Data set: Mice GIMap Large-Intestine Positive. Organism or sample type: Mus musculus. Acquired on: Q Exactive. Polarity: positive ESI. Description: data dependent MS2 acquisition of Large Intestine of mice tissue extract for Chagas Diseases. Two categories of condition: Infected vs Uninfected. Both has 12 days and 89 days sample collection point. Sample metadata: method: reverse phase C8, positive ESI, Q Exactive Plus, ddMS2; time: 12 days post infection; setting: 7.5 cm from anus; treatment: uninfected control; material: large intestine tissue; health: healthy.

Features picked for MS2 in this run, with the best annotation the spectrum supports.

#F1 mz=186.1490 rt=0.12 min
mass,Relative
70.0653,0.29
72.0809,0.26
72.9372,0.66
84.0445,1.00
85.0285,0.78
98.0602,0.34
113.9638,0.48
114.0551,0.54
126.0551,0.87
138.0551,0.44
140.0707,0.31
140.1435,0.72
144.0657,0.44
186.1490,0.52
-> Composition C10H20NO2+; not identified further. Confidence 0.97.
Peak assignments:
70.0653 C4H8N+
72.0809 C4H10N+
84.0445 C4H6NO+
85.0285 C4H5O2+
98.0602 C5H8NO+
114.0551 C5H8NO2+
140.1435 C9H18N+
186.1490 C10H20NO2+ precursor

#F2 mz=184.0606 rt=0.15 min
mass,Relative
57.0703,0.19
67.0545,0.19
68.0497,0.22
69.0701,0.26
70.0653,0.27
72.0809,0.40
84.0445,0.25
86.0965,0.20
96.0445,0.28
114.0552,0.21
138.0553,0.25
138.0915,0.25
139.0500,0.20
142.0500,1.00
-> Composition C8H10NO4+; not identified further. Confidence 0.98.
Candidates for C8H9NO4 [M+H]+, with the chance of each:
2-(N-vinylacetamide)-4-hydroxymethyl-3-ene-butyrolactone, CC(=O)NC=C1C=C(CO)OC1=O (0.07)
CC=C1OC2CC(=O)N2C1C(=O)O (0.04)
CC(=O)NC1=CC(O)C2OC2C1=O (0.04)
something else (0.85)
Peak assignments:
67.0545 C5H7+
68.0497 C4H6N+
69.0701 C5H9+
70.0653 C4H8N+
84.0445 C4H6NO+
96.0445 C5H6NO+
114.0552 C5H8NO2+
138.0553 C7H8NO2+
142.0500 C6H8NO3+

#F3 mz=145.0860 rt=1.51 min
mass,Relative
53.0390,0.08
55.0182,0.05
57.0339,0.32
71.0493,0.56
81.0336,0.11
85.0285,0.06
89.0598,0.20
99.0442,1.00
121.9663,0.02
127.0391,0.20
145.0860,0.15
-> Likely formula C7H12O3 ([M+H]+, ion C7H13O3+). Confidence 0.73.
Peak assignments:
53.0390 C4H5+
55.0182 C3H3O+
57.0339 C3H5O+
71.0493 C4H7O+
81.0336 C5H5O+
85.0285 C4H5O2+
89.0598 C4H9O2+
99.0442 C5H7O2+
145.0860 C7H13O3+ precursor

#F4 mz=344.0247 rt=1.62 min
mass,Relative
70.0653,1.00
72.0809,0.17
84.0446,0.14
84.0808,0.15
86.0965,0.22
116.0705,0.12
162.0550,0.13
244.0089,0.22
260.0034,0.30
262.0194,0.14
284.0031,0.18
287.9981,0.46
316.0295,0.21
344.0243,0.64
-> The ion is best explained as C12H10NO11+.
Peak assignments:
84.0446 C4H6NO+
244.0089 C8H6NO8+
260.0034 C8H6NO9+
262.0194 C8H8NO9+
284.0031 C10H6NO9+
287.9981 C9H6NO10+
316.0295 C11H10NO10+
344.0243 C12H10NO11+ precursor

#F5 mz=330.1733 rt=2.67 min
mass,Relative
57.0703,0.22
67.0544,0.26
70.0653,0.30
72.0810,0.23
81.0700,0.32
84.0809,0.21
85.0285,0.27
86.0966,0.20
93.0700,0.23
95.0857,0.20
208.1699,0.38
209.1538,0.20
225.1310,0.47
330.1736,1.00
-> Composition C16H28NO4S+; not identified further. Confidence 0.92.
Peak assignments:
57.0703 C4H9+
67.0544 C5H7+
70.0653 C4H8N+
72.0810 C4H10N+
81.0700 C6H9+
84.0809 C5H10N+
85.0285 C4H5O2+
86.0966 C5H12N+
93.0700 C7H9+
95.0857 C7H11+
208.1699 C13H22NO+
209.1538 C13H21O2+
225.1310 C13H21OS+
330.1736 C16H28NO4S+ precursor

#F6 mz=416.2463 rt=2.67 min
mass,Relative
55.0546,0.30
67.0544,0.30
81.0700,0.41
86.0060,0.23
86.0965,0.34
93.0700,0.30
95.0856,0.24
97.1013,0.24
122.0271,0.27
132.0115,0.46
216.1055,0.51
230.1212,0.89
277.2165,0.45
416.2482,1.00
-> Tentative composition C21H38NO5S+. Confidence 0.65.
Candidates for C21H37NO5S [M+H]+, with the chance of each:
CCCCCC=CC(CC(=O)CCCCCCCC(=O)O)SCC(N)C(=O)O (in silico) (0.11)
something else (0.89)
Peak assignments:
55.0546 C4H7+
67.0544 C5H7+
81.0700 C6H9+
86.0060 C3H4NS+
86.0965 C5H12N+
93.0700 C7H9+
95.0856 C7H11+
97.1013 C7H13+
122.0271 C3H8NO2S+
132.0115 C4H6NO2S+
216.1055 C10H18NO2S+
230.1212 C11H20NO2S+
277.2165 C18H29O2+
416.2482 C21H38NO5S+ precursor

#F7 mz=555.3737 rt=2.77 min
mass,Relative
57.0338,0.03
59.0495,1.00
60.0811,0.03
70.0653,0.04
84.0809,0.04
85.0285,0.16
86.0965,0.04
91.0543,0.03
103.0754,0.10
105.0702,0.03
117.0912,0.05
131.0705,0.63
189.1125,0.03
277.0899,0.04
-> Composition C27H55O11+; not identified further. Confidence 0.96.
Peak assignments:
59.0495 C3H7O+
85.0285 C4H5O2+
103.0754 C5H11O2+
117.0912 C6H13O2+
131.0705 C6H11O3+

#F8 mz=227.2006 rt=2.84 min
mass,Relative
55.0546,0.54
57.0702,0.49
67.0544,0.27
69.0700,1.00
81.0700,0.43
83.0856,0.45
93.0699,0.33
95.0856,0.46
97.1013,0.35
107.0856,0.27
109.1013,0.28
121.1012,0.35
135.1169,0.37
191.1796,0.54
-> Composition C14H27O2+; not identified further. Confidence 1.00.
Peak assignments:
55.0546 C4H7+
57.0702 C4H9+
67.0544 C5H7+
69.0700 C5H9+
81.0700 C6H9+
83.0856 C6H11+
93.0699 C7H9+
95.0856 C7H11+
97.1013 C7H13+
107.0856 C8H11+
109.1013 C8H13+
121.1012 C9H13+
191.1796 C14H23+

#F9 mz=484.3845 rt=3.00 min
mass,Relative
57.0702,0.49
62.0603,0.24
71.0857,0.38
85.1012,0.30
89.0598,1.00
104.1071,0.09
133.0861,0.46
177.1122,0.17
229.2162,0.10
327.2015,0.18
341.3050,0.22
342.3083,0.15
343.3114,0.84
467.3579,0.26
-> Composition C24H54NO8+; not identified further. Confidence 0.94.
Peak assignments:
57.0702 C4H9+
71.0857 C5H11+
85.1012 C6H13+
89.0598 C4H9O2+
133.0861 C6H13O3+
177.1122 C8H17O4+
229.2162 C14H29O2+
327.2015 C14H31O8+
341.3050 C21H41O3+
467.3579 C24H51O8+

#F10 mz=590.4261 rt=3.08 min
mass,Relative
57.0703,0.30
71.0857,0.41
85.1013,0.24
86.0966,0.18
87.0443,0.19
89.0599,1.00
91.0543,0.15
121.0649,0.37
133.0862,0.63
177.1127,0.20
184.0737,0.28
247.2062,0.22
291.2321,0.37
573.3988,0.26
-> Composition C31H60NO9+; not identified further. Likely class: Phenol ethers. Confidence 1.00.
Peak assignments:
57.0703 C4H9+
71.0857 C5H11+
85.1013 C6H13+
87.0443 C4H7O2+
91.0543 C7H7+
121.0649 C8H9O+
184.0737 C9H12O4+•
247.2062 C17H27O+
291.2321 C19H31O2+
573.3988 C31H57O9+

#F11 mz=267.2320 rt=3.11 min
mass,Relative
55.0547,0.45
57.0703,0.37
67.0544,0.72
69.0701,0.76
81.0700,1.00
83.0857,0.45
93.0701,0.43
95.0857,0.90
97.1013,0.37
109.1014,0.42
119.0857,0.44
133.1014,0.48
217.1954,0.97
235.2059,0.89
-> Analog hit: FA 18:1;O methyl ester | [M+H-H2O]+ | delta -28.0313 | -C2H4. (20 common, 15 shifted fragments) Ion formula C17H31O2+. The link is tentative.
Peak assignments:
55.0547 C4H7+
57.0703 C4H9+
67.0544 C5H7+
69.0701 C5H9+
81.0700 C6H9+
83.0857 C6H11+
93.0701 C7H9+
95.0857 C7H11+
97.1013 C7H13+
109.1014 C8H13+
119.0857 C9H11+
133.1014 C10H13+
217.1954 C16H25+
235.2059 C16H27O+

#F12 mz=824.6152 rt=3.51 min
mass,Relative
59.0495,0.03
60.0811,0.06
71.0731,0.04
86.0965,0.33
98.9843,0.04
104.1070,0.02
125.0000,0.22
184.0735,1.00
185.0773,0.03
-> Composition C47H87NO8P+; not identified further. Confidence 0.99.
Peak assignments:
60.0811 C3H10N+
86.0965 C5H12N+
125.0000 C2H6O4P+
184.0735 C5H15NO4P+

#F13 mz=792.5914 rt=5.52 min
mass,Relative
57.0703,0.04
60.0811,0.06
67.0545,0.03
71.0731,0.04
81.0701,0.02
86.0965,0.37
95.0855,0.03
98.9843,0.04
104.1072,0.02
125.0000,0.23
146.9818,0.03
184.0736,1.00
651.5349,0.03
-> [M+H]+ of PC O-38:6, C46H82NO7P. Confidence 0.90.
Peak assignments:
60.0811 C3H10N+
86.0965 C5H12N+
125.0000 C2H6O4P+
184.0736 C5H15NO4P+

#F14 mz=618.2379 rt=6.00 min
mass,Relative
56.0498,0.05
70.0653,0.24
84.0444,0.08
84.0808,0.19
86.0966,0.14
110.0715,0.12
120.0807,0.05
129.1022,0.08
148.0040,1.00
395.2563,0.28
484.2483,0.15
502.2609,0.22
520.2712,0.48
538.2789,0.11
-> Likely formula C26H45NO10S2 ([M+Na]+, ion C26H45NNaO10S2+). Likely class: Steroids and steroid derivatives. Confidence 0.96.
Candidates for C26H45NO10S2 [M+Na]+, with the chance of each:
3-Sulfocholyltaurine, CC(CCC(=O)NCCS(=O)(=O)O)C1CCC2C3C(O)CC4CC(OS(=O)(=O)O)CCC4(C)C3CC(O)C12C (0.08)
CC(CCC(=O)NCCS(=O)(=O)O)C1CCC2C3C(OS(=O)(=O)O)C(O)C4CC(O)CCC4(C)C3CCC12C (0.03)
something else (0.89)
Peak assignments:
56.0498 C3H6N+
70.0653 C4H8N+
84.0444 C4H6NO+
84.0808 C5H10N+
86.0966 C5H12N+
120.0807 C8H10N+
502.2609 C22H41NNaO10+
520.2712 C26H43NNaO6S+
